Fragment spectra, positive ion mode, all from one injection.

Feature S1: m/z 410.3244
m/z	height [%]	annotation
119.0839	4
135.1136	7
151.0745	6	C9H11O2+
173.1351	6
208.0603	17
250.2521	100	C17H32N+
251.2538	20
321.2068	6
340.2257	5
351.1818	6
Call: Ion formula C24H44NO4+; adduct and structure open. Likely class: Steroids and steroid derivatives. Retention 349 s.

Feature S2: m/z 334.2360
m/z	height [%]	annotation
79.0561	5
86.0970	10	C5H12N+
109.0993	5
112.0770	7
123.0446	35	C7H7O2+
144.0986	5
163.0787	4
215.1801	5
224.1992	8
334.2382	100	precursor
Call: Ion formula C20H32NO3+; adduct and structure open. Retention 372 s.

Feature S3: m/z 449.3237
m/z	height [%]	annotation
123.0821	37
159.1166	37	C12H15+
161.1324	45	C12H17+
175.1492	24
189.1633	43	C14H21+
281.2253	31
289.2160	49	C19H29O2+
305.2118	100	C19H29O3+
306.2156	35
317.2483	34	C21H33O2+
Call: Likely formula C27H44O5 ([M+H]+, ion C27H45O5+). Retention 360 s.
Candidates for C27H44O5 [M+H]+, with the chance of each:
  Tokorogenin, CC1CCC2(OC1)OC1CC3C4CCC5CC(O)C(O)C(O)C5(C)C4CCC3(C)C1C2C, p=0.07
  Agigenin, CC1CCC2(OC1)OC1CC3C4CC(O)C5CC(O)C(O)CC5(C)C4CCC3(C)C1C2C, p=0.05
  Digitogenin, CC1CCC2(OC1)OC1C(O)C3C4CCC5CC(O)C(O)CC5(C)C4CCC3(C)C1C2C, p=0.04
  something else, p=0.84

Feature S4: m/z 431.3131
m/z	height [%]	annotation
147.1172	18	C11H15+
159.1171	18	C12H15+
161.1323	32	C12H17+
175.1110	15	C12H15O+
253.1951	57	C19H25+
255.2121	27
271.2045	100	C19H27O+
273.2224	19
281.2281	15
289.2169	23	C19H29O2+
Call: Ion formula C27H43O4+; adduct and structure open. Retention 344 s.

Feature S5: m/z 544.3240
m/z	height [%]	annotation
199.1452	21
213.1624	23	C16H21+
218.0806	20	C12H12NO3+
227.1439	32
236.0925	47
319.2411	32	C24H31+
337.2529	88	C24H33O+
338.2566	25
490.2929	100	C31H40NO4+ (3 H2O lost)
491.2982	33
Call: Likely formula C31H45NO7 ([M+H]+, ion C31H46NO7+). Likely class: Steroids and steroid derivatives. Retention 341 s.
Candidates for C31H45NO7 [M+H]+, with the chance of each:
  CC(CCC(=O)Nc1ccc(O)c(C(=O)O)c1)C1CCC2C3C(O)CC4CC(O)CCC4(C)C3CC(O)C12C (in silico), p=0.19
  something else, p=0.81

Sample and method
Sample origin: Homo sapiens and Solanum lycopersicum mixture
Acquired on: maXis
Preparation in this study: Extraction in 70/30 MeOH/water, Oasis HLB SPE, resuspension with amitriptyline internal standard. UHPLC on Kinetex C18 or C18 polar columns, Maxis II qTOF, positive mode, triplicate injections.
Extract: 70/30 methanol/water, SPE Oasis HLB
Material: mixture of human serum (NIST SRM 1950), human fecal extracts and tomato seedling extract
Serum percent: 0
Data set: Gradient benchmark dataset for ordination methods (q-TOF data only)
